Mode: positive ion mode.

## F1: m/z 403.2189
143.1180, Intensität 100 "C7H15N2O+"
171.1129, Intensität 49 "C8H15N2O2+"
233.1132, Intensität 48 "C9H17N2O5+ (loss of C8H14N2O2)"
86.0970, Intensität 35 "C5H12N+"
187.1079, Intensität 32 "C8H15N2O3+"
118.0866, Intensität 16 "C5H12NO2+"
215.1029, Intensität 13 "C9H15N2O4+ (loss of C8H16N2O3)"
286.1402, Intensität 12 "C12H20N3O5+ (loss of C5H11NO2)"
198.0764, Intensität 11 "C9H12NO4+"
72.0815, Intensität 10 "C4H10N+"
C17H31N4O7+; most likely C17H30N4O7 as [M+H]+. No structure assigned. tR 537 s.

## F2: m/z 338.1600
292.1542, Intensität 100 "C16H22NO4+ (loss of CH2O2)"
338.1595, Intensität 97 "C17H24NO6+ precursor"
70.0659, Intensität 42 "C4H8N+"
116.0710, Intensität 41 "C5H10NO2+"
84.0814, Intensität 40 "C5H10N+"
173.0600, Intensität 40 "C11H9O2+ (loss of C6H15NO4)"
208.0608, Intensität 36 "C10H10NO4+ (loss of C7H14O2)"
222.0223, Intensität 31
86.0971, Intensität 22 "C5H12N+"
274.1443, Intensität 22 "C16H20NO3+ (loss of CH2O2 + H2O)"
C17H24NO6+; most likely C17H23NO6 as [M+H]+. No structure assigned. tR 558 s.

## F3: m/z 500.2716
173.0922, Intensität 100 "C7H13N2O3+"
201.1236, Intensität 47 "C9H17N2O3+"
70.0659, Intensität 41 "C4H8N+"
72.0815, Intensität 26 "C4H10N+"
229.1184, Intensität 24 "C10H17N2O4+"
86.0970, Intensität 10 "C5H12N+"
156.0769, Intensität 8 "C6H10N3O2+"
110.0717, Intensität 5 "C5H8N3+"
483.2501, Intensität 5
116.0710, Intensität 4 "C5H10NO2+"
C22H38N5O8+; most likely C22H37N5O8 as [M+H]+. No structure assigned. tR 544 s.
Candidates for C22H37N5O8 [M+H]+, with the chance of each: CC(C)CC(N)C(=O)NC(CC(=O)O)C(=O)NC(C(=O)N1CCCC1C(=O)NCC(=O)O)C(C)C (in silico) 0.07; CC(C)CC(NC(=O)C(N)CC(=O)O)C(=O)NC(C(=O)N1CCCC1C(=O)NCC(=O)O)C(C)C (in silico) 0.03; none of these 0.90

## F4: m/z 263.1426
104.0533, Intensität 100 "C4H10NS+ (loss of C7H13NO3)"
56.0504, Intensität 23 "C3H6N+"
215.1394, Intensität 11 "C10H19N2O3+ (loss of CH4S)"
218.1179, Intensität 7
86.0971, Intensität 7 "C5H12N+ (loss of C6H11NO3S)"
61.0115, Intensität 6 "C2H5S+"
132.1022, Intensität 6 "C6H14NO2+ (loss of C5H9NOS)"
Composition C11H23N2O3S+; not identified further. tR 561 s.

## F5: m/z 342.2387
129.1025, Intensität 100 "C6H13N2O+"
116.0710, Intensität 23 "C5H10NO2+"
70.0659, Intensität 20 "C4H8N+"
84.0814, Intensität 14 "C5H10N+"
229.1549, Intensität 12 "C11H21N2O3+ (loss of C6H11NO)"
227.1757, Intensität 10 "C12H23N2O2+ (loss of C5H9NO2)"
86.0971, Intensität 8 "C5H12N+"
114.0666, Intensität 8 "C4H8N3O+"
209.1653, Intensität 7 "C12H21N2O+ (loss of C5H11NO3)"
110.0717, Intensität 7 "C5H8N3+"
C17H32N3O4+; most likely C17H31N3O4 as [M+H]+. No structure assigned. tR 550 s.
Candidates for C17H31N3O4 [M+H]+, with the chance of each: Ile-Ile-Pro, CCC(C)C(N)C(=O)NC(C(=O)N1CCCC1C(=O)O)C(C)CC 0.09; Ile-Leu-Pro, CCC(C)C(N)C(=O)NC(CC(C)C)C(=O)N1CCCC1C(=O)O 0.05; Leu-Ile-Pro, CCC(C)C(NC(=O)C(N)CC(C)C)C(=O)N1CCCC1C(=O)O 0.05; Leu-Leu-Pro, CC(C)CC(N)C(=O)NC(CC(C)C)C(=O)N1CCCC1C(=O)O 0.04; none of these 0.77

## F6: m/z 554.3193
70.0659, Intensität 100 "C4H8N+"
183.1495, Intensität 86 "C10H19N2O+"
209.0925, Intensität 50 "C10H13N2O3+"
211.1445, Intensität 43 "C11H19N2O2+"
199.1082, Intensität 29 "C9H15N2O3+"
181.0975, Intensität 29 "C9H13N2O2+"
306.1455, Intensität 20 "C15H20N3O4+"
86.0971, Intensität 18 "C5H12N+"
328.2238, Intensität 15 "C16H30N3O4+"
169.1339, Intensität 13 "C9H17N2O+"
C26H44N5O8+; most likely C26H43N5O8 as [M+H]+. No structure assigned. tR 555 s.

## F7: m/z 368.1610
136.0760, Intensität 100 "C8H10NO+"
72.0816, Intensität 75 "C4H10N+"
188.0710, Intensität 48 "C11H10NO2+ (loss of C9H12N2O2)"
269.1138, Intensität 47
205.0977, Intensität 45 "C11H13N2O2+ (loss of C9H9NO2)"
110.0717, Intensität 33 "C5H8N3+"
84.0815, Intensität 32 "C5H10N+"
70.0660, Intensität 28 "C4H8N+"
116.0710, Intensität 23 "C5H10NO2+"
86.0971, Intensität 18 "C5H12N+"
C20H22N3O4+; most likely C20H21N3O4 as [M+H]+. No structure assigned. tR 552 s.
Candidates for C20H21N3O4 [M+H]+, with the chance of each: YW dipeptide, NC(Cc1ccc(O)cc1)C(=O)NC(Cc1c[nH]c2ccccc12)C(=O)O 0.49; NC(Cc1ccc(O)cc1)C(=O)OC(=O)C(N)Cc1c[nH]c2ccccc12 0.03; none of these 0.48

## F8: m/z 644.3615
70.0660, Intensität 100 "C4H8N+"
343.1618, Intensität 85
200.0381, Intensität 78
72.0816, Intensität 66 "C4H10N+"
244.0931, Intensität 64 "C9H14N3O5+"
86.0971, Intensität 58 "C5H12N+"
303.0652, Intensität 50
315.1677, Intensität 43
110.0718, Intensität 34 "C5H8N3+"
187.0718, Intensität 33 "C7H11N2O4+"
C28H50N7O10+; most likely C28H49N7O10 as [M+H]+. No structure assigned. tR 537 s.

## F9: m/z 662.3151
228.1344, Intensität 100 "C10H18N3O3+"
200.1397, Intensität 91 "C9H18N3O2+"
211.1080, Intensität 47 "C10H15N2O3+"
357.1772, Intensität 46
86.0971, Intensität 46 "C5H12N+"
102.0555, Intensität 44 "C4H8NO2+"
159.0918, Intensität 39 "C10H11N2+"
289.1186, Intensität 35 "C15H17N2O4+"
70.0659, Intensität 25 "C4H8N+"
130.0654, Intensität 23 "C9H8N+"
C30H44N7O10+; most likely C30H43N7O10 as [M+H]+. No structure assigned. tR 563 s.
Candidates for C30H43N7O10 [M+H]+, with the chance of each: CC(C)CC(NC(=O)C(N)CC(N)=O)C(=O)NC(CCC(=O)O)C(=O)NC(Cc1c[nH]c2ccccc12)C(=O)NC(C(=O)O)C(C)O (in silico) 0.15; none of these 0.85

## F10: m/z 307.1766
307.1741, Intensität 100 "C15H23N4O3+ precursor"
248.1283, Intensität 51 "C14H18NO3+ (loss of CH5N3)"
160.1083, Intensität 41 "C6H14N3O2+ (loss of C9H9NO)"
246.1704, Intensität 20
290.1505, Intensität 18 "C15H20N3O3+ (loss of NH3)"
70.0659, Intensität 17 "C4H8N+"
247.1727, Intensität 17
228.1597, Intensität 16
158.0927, Intensität 16 "C6H12N3O2+ (loss of C9H11NO)"
247.1434, Intensität 16
C15H22N4O3, [M+H]+: FA 9:4 amide of arginine or an isomer (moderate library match). tR 536 s.

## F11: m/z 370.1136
162.0551, Intensität 100 "C9H8NO2+"
190.0502, Intensität 34 "C10H8NO3+ (loss of C6H12O6)"
208.0608, Intensität 21 "C10H10NO4+ (loss of C6H10O5)"
116.0710, Intensität 16 "C5H10NO2+"
85.0291, Intensität 15 "C4H5O2+"
84.0815, Intensität 14 "C5H10N+"
70.0659, Intensität 12 "C4H8N+"
142.0977, Intensität 9
86.0971, Intensität 9 "C5H12N+"
110.0718, Intensität 8
C16H20NO9+; most likely C16H19NO9 as [M+H]+. No structure assigned. tR 542 s.
Candidates for C16H19NO9 [M+H]+, with the chance of each: 7-hydroxy-2-oxindole-3-acetic acid beta-glucoside, O=C(O)CC1C(=O)Nc2c(OC3OC(CO)C(O)C(O)C3O)cccc21 0.21; none of these 0.79

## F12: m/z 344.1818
116.0709, Intensität 100 "C5H10NO2+"
86.0970, Intensität 85 "C5H12N+"
201.1236, Intensität 42 "C9H17N2O3+ (loss of C6H9NO3)"
70.0659, Intensität 33 "C4H8N+"
185.1654, Intensität 25 "C10H21N2O+ (loss of C5H5NO5)"
199.1808, Intensität 23 "C11H23N2O+ (loss of C4H3NO5)"
72.0815, Intensität 12 "C4H10N+"
129.1025, Intensität 11 "C6H13N2O+"
230.1583, Intensität 10
184.1530, Intensität 7
C15H26N3O6+; most likely C15H25N3O6 as [M+H]+. No structure assigned. tR 553 s.
Candidates for C15H25N3O6 [M+H]+, with the chance of each: Asp-Ile-Pro, CCC(C)C(NC(=O)C(N)CC(=O)O)C(=O)N1CCCC1C(=O)O 0.11; none of these 0.89

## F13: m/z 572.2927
70.0660, Intensität 100 "C4H8N+"
86.0971, Intensität 86 "C5H12N+"
102.0555, Intensität 63 "C4H8NO2+"
342.1303, Intensität 58 "C14H20N3O7+"
213.0875, Intensität 57 "C9H13N2O4+"
185.0925, Intensität 46 "C8H13N2O3+"
72.0816, Intensität 37 "C4H10N+"
213.1233, Intensität 34
152.0571, Intensität 30 "C5H6N5O+"
229.1550, Intensität 25 "C11H21N2O3+"
C25H42N5O10+; most likely C25H41N5O10 as [M+H]+. No structure assigned. tR 564 s.

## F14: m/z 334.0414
120.0117, Intensität 100 "C3H6NO2S+"
198.9885, Intensität 64 "C8H7O2S2+ (loss of C4H9NO4)"
216.9990, Intensität 31 "C8H9O3S2+ (loss of C4H7NO3)"
174.1323, Intensität 28
173.1288, Intensität 28
86.0970, Intensität 23 "C5H12N+"
70.0659, Intensität 22 "C4H8N+"
157.0762, Intensität 21
316.1646, Intensität 20
175.0869, Intensität 20
C12H16NO6S2+; most likely C12H15NO6S2 as [M+H]+. No structure assigned. Likely class: Carboxylic acids and derivatives. tR 552 s.
Candidates for C12H15NO6S2 [M+H]+, with the chance of each: NC(CSSC(Cc1ccc(O)c(O)c1)C(=O)O)C(=O)O (in silico) 0.19; none of these 0.81

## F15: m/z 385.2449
229.1548, Intensität 100 "C11H21N2O3+ (loss of C7H12N2O2)"
70.0659, Intensität 78 "C4H8N+"
215.1394, Intensität 36 "C10H19N2O3+ (loss of C8H14N2O2)"
129.1026, Intensität 15 "C6H13N2O+"
86.0971, Intensität 13 "C5H12N+"
72.0816, Intensität 11 "C4H10N+"
116.0710, Intensität 10 "C5H10NO2+"
84.0814, Intensität 9 "C5H10N+"
183.1496, Intensität 7 "C10H19N2O+"
143.1182, Intensität 6 "C7H15N2O+"
C18H33N4O5+; most likely C18H32N4O5 as [M+H]+. No structure assigned. tR 540 s.
Candidates for C18H32N4O5 [M+H]+, with the chance of each: CC(C)CC(NC(=O)C1CCCN1C(=O)CNC(=O)C(N)C(C)C)C(=O)O (in silico) 0.04; CCC(C)C(NC(=O)C1CCCN1C(=O)CNC(=O)C(N)C(C)C)C(=O)O (in silico) 0.04; CCC(C)C(NC(=O)C1CCCN1C(=O)C(NC(=O)CN)C(C)C)C(=O)O (in silico) 0.03; none of these 0.89

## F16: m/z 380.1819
110.0717, Intensität 100 "C5H8N3+"
156.0770, Intensität 83 "C6H10N3O2+"
84.0815, Intensität 36 "C5H10N+"
234.1241, Intensität 24 "C12H16N3O2+ (loss of C6H10O4)"
70.0659, Intensität 23 "C4H8N+"
130.0866, Intensität 20 "C6H12NO2+"
120.0811, Intensität 17 "C8H10N+"
316.1659, Intensität 15 "C17H22N3O3+ (loss of CH2O2 + H2O)"
86.0971, Intensität 13 "C5H12N+"
111.0558, Intensität 12 "C5H7N2O+"
C18H26N3O6+; most likely C18H25N3O6 as [M+H]+. No structure assigned. tR 551 s.

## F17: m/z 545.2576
86.0970, Intensität 100 "C5H12N+"
299.0991, Intensität 51
200.1398, Intensität 38 "C9H18N3O2+"
127.0505, Intensität 37 "C5H7N2O2+"
317.1099, Intensität 28 "C11H17N4O7+"
402.1992, Intensität 27 "C16H28N5O7+ (loss of C6H9NO3)"
116.0710, Intensität 27 "C5H10NO2+"
145.0610, Intensität 26 "C5H9N2O3+"
70.0659, Intensität 24 "C4H8N+"
271.1042, Intensität 22
C22H37N6O10+; most likely C22H36N6O10 as [M+H]+. No structure assigned. tR 555 s.

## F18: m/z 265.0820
247.0716, Intensität 100 "C12H11N2O4+ (loss of H2O)"
265.0825, Intensität 54 "C12H13N2O5+ precursor"
221.0560, Intensität 46 "C10H9N2O4+ (loss of C2H4O)"
122.0717, Intensität 11
219.0769, Intensität 11 "C11H11N2O3+ (loss of CH2O2)"
177.0663, Intensität 10 "C9H9N2O2+ (loss of C3H4O3)"
84.0815, Intensität 8
70.0660, Intensität 6 "C4H8N+ (loss of C8H5NO5)"
72.0816, Intensität 5
Ion formula probably C12H13N2O5+. tR 564 s.

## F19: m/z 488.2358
70.0659, Intensität 100 "C4H8N+"
72.0815, Intensität 18 "C4H10N+"
86.0971, Intensität 18 "C5H12N+"
185.0925, Intensität 17 "C8H13N2O3+"
157.0975, Intensität 13 "C7H13N2O2+"
224.1032, Intensität 11 "C10H14N3O3+"
316.1874, Intensität 10 "C14H26N3O5+ (loss of C6H8N2O4)"
116.0710, Intensität 8 "C5H10NO2+"
201.1239, Intensität 8 "C9H17N2O3+"
219.1343, Intensität 7 "C9H19N2O4+"
C20H34N5O9+; most likely C20H33N5O9 as [M+H]+. No structure assigned. tR 543 s.

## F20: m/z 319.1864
189.1238, Intensität 100 "C8H17N2O3+ (loss of C6H10O3)"
154.0865, Intensität 55 "C8H12NO2+ (loss of C6H15NO4)"
301.1765, Intensität 43 "C14H25N2O5+ (loss of H2O)"
100.0763, Intensität 26 "C5H10NO+"
84.0815, Intensität 24 "C5H10N+"
171.1132, Intensität 16 "C8H15N2O2+ (loss of C6H12O4)"
70.0660, Intensität 15 "C4H8N+"
118.0867, Intensität 14 "C5H12NO2+"
301.1222, Intensität 13
101.0603, Intensität 13 "C5H9O2+"
C14H27N2O6+; most likely C14H26N2O6 as [M+H]+. No structure assigned. tR 552 s.
Candidates for C14H26N2O6 [M+H]+, with the chance of each: CC(C)(CO)C(O)C(=O)NCCC(=O)NCCCCC(=O)O (in silico) 0.11; none of these 0.89

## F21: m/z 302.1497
86.0970, Intensität 100 "C5H12N+"
143.1180, Intensität 73 "C7H15N2O+ (loss of C9H5NO2)"
159.0917, Intensität 44 "C10H11N2+ (loss of C6H9NO3)"
285.1237, Intensität 25 "C16H17N2O3+ (loss of NH3)"
171.1129, Intensität 17 "C8H15N2O2+ (loss of C8H5NO)"
132.1021, Intensität 14 "C6H14NO2+ (loss of C10H6N2O)"
189.1237, Intensität 13
170.0602, Intensität 12 "C11H8NO+ (loss of C5H12N2O2)"
116.0709, Intensität 12 "C5H10NO2+ (loss of C11H10N2O)"
70.0659, Intensität 11 "C4H8N+"
Composition C16H20N3O3+; not identified further. tR 544 s.

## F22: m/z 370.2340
370.2335, Intensität 100 "C18H32N3O5+ precursor"
324.2285, Intensität 31 "C17H30N3O3+ (loss of CH2O2)"
110.0717, Intensität 29 "C5H8N3+"
156.0770, Intensität 23 "C6H10N3O2+"
84.0814, Intensität 5 "C5H10N+"
70.0659, Intensität 5 "C4H8N+"
112.0873, Intensität 5 "C5H10N3+"
95.0609, Intensität 4 "C5H7N2+"
326.2444, Intensität 4 "C17H32N3O3+ (loss of CO2)"
86.0971, Intensität 4 "C5H12N+"
Ion formula probably C18H32N3O5+. tR 535 s.

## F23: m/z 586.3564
86.0969, Intensität 100 "C5H12N+"
285.1560, Intensität 34
199.1807, Intensität 28 "C11H23N2O+"
70.0659, Intensität 24 "C4H8N+"
172.0718, Intensität 18 "C6H10N3O3+"
227.1755, Intensität 16 "C12H23N2O2+"
114.0665, Intensität 12 "C4H8N3O+"
353.2186, Intensität 12
116.0709, Intensität 11 "C5H10NO2+"
72.0815, Intensität 9 "C4H10N+"
C26H48N7O8+; most likely C26H47N7O8 as [M+H]+. No structure assigned. tR 556 s.

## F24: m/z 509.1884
136.0757, Intensität 100 "C8H10NO+"
116.0709, Intensität 31 "C5H10NO2+"
231.0612, Intensität 15 "C8H11N2O6+"
279.1342, Intensität 7 "C14H19N2O4+"
70.0658, Intensität 7 "C4H8N+"
158.0449, Intensität 6 "C6H8NO4+"
185.0559, Intensität 4 "C7H9N2O4+"
C22H29N4O10+; most likely C22H28N4O10 as [M+H]+. No structure assigned. tR 540 s.
Candidates for C22H28N4O10 [M+H]+, with the chance of each: NC(CC(=O)O)C(=O)NC(CC(=O)O)C(=O)NC(Cc1ccc(O)cc1)C(=O)N1CCCC1C(=O)O (in silico) 0.22; none of these 0.78

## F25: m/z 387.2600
86.0971, Intensität 100 "C5H12N+"
72.0816, Intensität 37 "C4H10N+"
129.1026, Intensität 23 "C6H13N2O+"
70.0660, Intensität 21 "C4H8N+"
84.0815, Intensität 19 "C5H10N+"
157.0975, Intensität 13 "C7H13N2O2+"
116.0711, Intensität 11 "C5H10NO2+"
231.1709, Intensität 10 "C11H23N2O3+ (loss of C7H12N2O2)"
110.0718, Intensität 7 "C5H8N3+"
114.0667, Intensität 6 "C4H8N3O+"
C18H35N4O5+; most likely C18H34N4O5 as [M+H]+. No structure assigned. Likely class: Polypeptides. tR 545 s.
Candidates for C18H34N4O5 [M+H]+, with the chance of each: CCC(C)C(NC(=O)C(NC(=O)C(NC(=O)CN)C(C)C)C(C)C)C(=O)O (in silico) 0.08; CC(C)CC(NC(=O)C(NC(=O)C(NC(=O)CN)C(C)C)C(C)C)C(=O)O (in silico) 0.03; none of these 0.89

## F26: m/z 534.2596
70.0660, Intensität 100 "C4H8N+"
272.1248, Intensität 91 "C11H18N3O5+"
86.0972, Intensität 90 "C5H12N+"
129.1026, Intensität 90 "C6H13N2O+"
157.0975, Intensität 76 "C7H13N2O2+"
219.0803, Intensität 65
72.0816, Intensität 57 "C4H10N+"
104.0534, Intensität 51 "C4H10NS+"
171.0769, Intensität 43 "C7H11N2O3+"
84.0815, Intensität 42 "C5H10N+"
C22H40N5O8S+; most likely C22H39N5O8S as [M+H]+. No structure assigned. tR 565 s.

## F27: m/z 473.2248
70.0659, Intensität 100 "C4H8N+"
185.0923, Intensität 79 "C8H13N2O3+"
102.0554, Intensität 54 "C4H8NO2+"
213.0873, Intensität 48 "C9H13N2O4+"
86.0971, Intensität 44 "C5H12N+"
243.1342, Intensität 23 "C11H19N2O4+"
227.1029, Intensität 22 "C10H15N2O4+"
197.1289, Intensität 21 "C10H17N2O2+"
116.0710, Intensität 19 "C5H10NO2+"
84.0450, Intensität 18 "C4H6NO+"
C20H33N4O9+; most likely C20H32N4O9 as [M+H]+. No structure assigned. tR 541 s.

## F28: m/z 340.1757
209.0810, Intensität 100 "C11H13O4+ (loss of C6H13NO2)"
191.0705, Intensität 45 "C11H11O3+ (loss of C6H15NO3)"
165.0549, Intensität 16 "C9H9O3+ (loss of C8H17NO3)"
163.0756, Intensität 10 "C10H11O2+ (loss of C7H15NO4)"
70.0659, Intensität 5 "C4H8N+"
162.0552, Intensität 5 "C9H8NO2+ (loss of C8H18O4)"
84.0814, Intensität 5 "C5H10N+"
86.0971, Intensität 4 "C5H12N+"
Composition C17H26NO6+; not identified further. Likely class: Carboxylic acids and derivatives. tR 562 s.

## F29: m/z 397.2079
213.1237, Intensität 100 "C10H17N2O3+ (loss of C8H12N2O3)"
70.0659, Intensität 57 "C4H8N+"
116.0711, Intensität 20 "C5H10NO2+"
84.0815, Intensität 11 "C5H10N+"
86.0971, Intensität 10 "C5H12N+"
169.0975, Intensität 9 "C8H13N2O2+"
130.0866, Intensität 6 "C6H12NO2+"
72.0816, Intensität 5 "C4H10N+"
110.0718, Intensität 5 "C5H8N3+"
141.1025, Intensität 5 "C7H13N2O+"
C18H29N4O6+; most likely C18H28N4O6 as [M+H]+. No structure assigned. Likely class: Polypeptides. tR 546 s.
Candidates for C18H28N4O6 [M+H]+, with the chance of each: CC(=O)NC(C)C(=O)NC(C)C(=O)N1CCCC1C(=O)N1CCCC1C(=O)O (in silico) 0.13; none of these 0.87

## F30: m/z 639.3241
295.1656, Intensität 100 "C15H23N2O4+"
116.0709, Intensität 92 "C5H10NO2+"
263.1394, Intensität 84 "C14H19N2O3+"
265.1550, Intensität 60 "C14H21N2O3+"
120.0811, Intensität 55 "C8H10N+"
313.1776, Intensität 54 "C15H25N2O5+"
293.1500, Intensität 43 "C15H21N2O4+"
279.1344, Intensität 42 "C14H19N2O4+"
323.1607, Intensität 42 "C16H23N2O5+"
251.1393, Intensität 37 "C13H19N2O3+"
C30H47N4O11+; most likely C30H46N4O11 as [M+H]+. No structure assigned. tR 562 s.
Candidates for C30H46N4O11 [M+H]+, with the chance of each: CC(C)CC(NC(=O)C(NCC(=O)C(O)C(O)C(O)CO)C(C)O)C(=O)NC(Cc1ccccc1)C(=O)N1CCCC1C(=O)O (in silico) 0.18; none of these 0.82

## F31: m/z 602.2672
70.0659, Intensität 100 "C4H8N+"
185.0924, Intensität 94 "C8H13N2O3+"
102.0554, Intensität 89 "C4H8NO2+"
213.0874, Intensität 81 "C9H13N2O4+"
342.1302, Intensität 48 "C14H20N3O7+"
86.0971, Intensität 36 "C5H12N+"
132.1022, Intensität 33 "C6H14NO2+"
227.1029, Intensität 30 "C10H15N2O4+"
195.0769, Intensität 27 "C9H11N2O3+"
84.0451, Intensität 27 "C4H6NO+"
C25H40N5O12+; most likely C25H39N5O12 as [M+H]+. No structure assigned. Likely class: Polypeptides. tR 543 s.
Candidates for C25H39N5O12 [M+H]+, with the chance of each: CC(C)CC(NC(=O)C(CCC(=O)O)NC(=O)C(CCC(=O)O)NC(=O)C1CCCN1C(=O)C(N)CC(=O)O)C(=O)O (in silico) 0.05; CCC(C)C(NC(=O)C(CCC(=O)O)NC(=O)C(CCC(=O)O)NC(=O)C1CCCN1C(=O)C(N)CC(=O)O)C(=O)O (in silico) 0.05; none of these 0.90

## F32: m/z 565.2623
101.0714, Intensität 100 "C4H9N2O+"
173.0560, Intensität 44 "C6H9N2O4+"
190.0826, Intensität 44 "C6H12N3O4+"
120.0811, Intensität 43 "C8H10N+"
301.1149, Intensität 32 "C11H17N4O6+"
84.0451, Intensität 26 "C4H6NO+"
172.0719, Intensität 24 "C6H10N3O3+"
72.0816, Intensität 23 "C4H10N+"
70.0659, Intensität 23 "C4H8N+"
86.0971, Intensität 21 "C5H12N+"
Composition C25H37N6O9+; not identified further. Likely class: Polypeptides. tR 554 s.

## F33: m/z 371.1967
371.1962, Intensität 100 "C21H27N2O4+ precursor"
162.0551, Intensität 17 "C9H8NO2+"
208.0608, Intensität 11 "C10H10NO4+ (loss of C11H17N)"
60.0816, Intensität 10 "C3H10N+"
136.0759, Intensität 9 "C8H10NO+"
266.1180, Intensität 7 "C17H16NO2+ (loss of C4H11NO2)"
105.0703, Intensität 6 "C8H9+"
284.1285, Intensität 6 "C17H18NO3+ (loss of C4H9NO)"
182.0815, Intensität 5 "C9H12NO3+ (loss of C12H15NO)"
312.1236, Intensität 4 "C18H18NO4+ (loss of C3H9N)"
C21H27N2O4+; most likely C21H27N2O4 as [M]+. No structure assigned. tR 538 s.
Candidates for C21H27N2O4 [M]+, with the chance of each: C[N+](C)(C)C(Cc1ccccc1)C(=O)NC(Cc1ccc(O)cc1)C(=O)O (in silico) 0.21; none of these 0.79

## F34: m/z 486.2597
236.1280, Intensität 100 "C13H18NO3+"
324.2285, Intensität 54 "C17H30N3O3+ (loss of C9H6O3)"
307.2019, Intensität 49 "C17H27N2O3+ (loss of C9H9NO3)"
72.0815, Intensität 37
163.0390, Intensität 37 "C9H7O3+"
253.1549, Intensität 22
486.2610, Intensität 10 "C26H36N3O6+ precursor"
70.0659, Intensität 9
234.1128, Intensität 7 "C13H16NO3+"
89.0603, Intensität 6
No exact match. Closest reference: Di-caffeoyl-spermidine, O=C(C=Cc1ccc(O)c(O)c1)NCCCCNCCCNC(=O)C=Cc1ccc(O)c(O)c1 ([M+H]+ 470.2286), shifted by +16.0313 (+CH4). Likely C26H35N3O6, observed as [M+H]+. Treat the relationship as a lead only. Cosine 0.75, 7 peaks. tR 548 s.

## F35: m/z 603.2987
143.1180, Intensität 100 "C7H15N2O+"
86.0970, Intensität 96 "C5H12N+"
171.1128, Intensität 61 "C8H15N2O2+"
245.0768, Intensität 24
201.1236, Intensität 23 "C9H17N2O3+"
102.0553, Intensität 21 "C4H8NO2+"
211.1807, Intensität 19 "C12H23N2O+"
227.0663, Intensität 17 "C9H11N2O5+"
189.1236, Intensität 13 "C8H17N2O3+"
229.1183, Intensität 12 "C10H17N2O4+"
C25H43N6O11+; most likely C25H42N6O11 as [M+H]+. No structure assigned. Likely class: Carboxylic acids and derivatives. tR 553 s.

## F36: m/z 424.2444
118.0865, Intensität 100 "C5H12NO2+"
231.1703, Intensität 37 "C11H23N2O3+ (loss of C10H11NO3)"
100.0761, Intensität 24 "C5H10NO+"
128.0708, Intensität 11 "C6H10NO2+"
86.0970, Intensität 10 "C5H12N+"
84.0814, Intensität 6 "C5H10N+"
145.0973, Intensität 5 "C6H13N2O2+"
166.0614, Intensität 5 "C7H8N3O2+"
C21H34N3O6+; most likely C21H33N3O6 as [M+H]+. No structure assigned. Likely class: Carboxylic acids and derivatives. tR 560 s.

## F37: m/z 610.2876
129.1025, Intensität 100 "C6H13N2O+"
84.0814, Intensität 39 "C5H10N+"
339.1346, Intensität 24 "C19H19N2O4+"
70.0659, Intensität 20 "C4H8N+"
116.0710, Intensität 18 "C5H10NO2+"
495.2250, Intensität 16 "C26H31N4O6+ (loss of C5H9NO2)"
311.1396, Intensität 15 "C18H19N2O3+"
86.0971, Intensität 10 "C5H12N+"
450.2037, Intensität 10 "C25H28N3O5+ (loss of C6H12N2O3)"
467.2306, Intensität 9 "C25H31N4O5+ (loss of C6H9NO3)"
C31H40N5O8+; most likely C31H39N5O8 as [M+H]+. No structure assigned. tR 556 s.

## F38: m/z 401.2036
86.0971, Intensität 100 "C5H12N+"
70.0659, Intensität 57 "C4H8N+"
116.0710, Intensität 50 "C5H10NO2+"
169.1339, Intensität 22 "C9H17N2O+"
229.1550, Intensität 19 "C11H21N2O3+ (loss of C6H8N2O4)"
347.1245, Intensität 17
205.0977, Intensität 14 "C11H13N2O2+ (loss of C6H16N2O5)"
72.0816, Intensität 12 "C4H10N+"
301.1190, Intensität 11 "C16H17N2O4+ (loss of CH12N2O3)"
173.0561, Intensität 9 "C6H9N2O4+"
C17H29N4O7+; most likely C17H28N4O7 as [M+H]+. No structure assigned. tR 560 s.

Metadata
Source given for the study: C57BL/6
MS platform: Q-Exactive
Study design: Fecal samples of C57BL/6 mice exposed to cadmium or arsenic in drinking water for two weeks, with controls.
This injection: method: nanoLC Q-Exactive positive DDA
Dataset: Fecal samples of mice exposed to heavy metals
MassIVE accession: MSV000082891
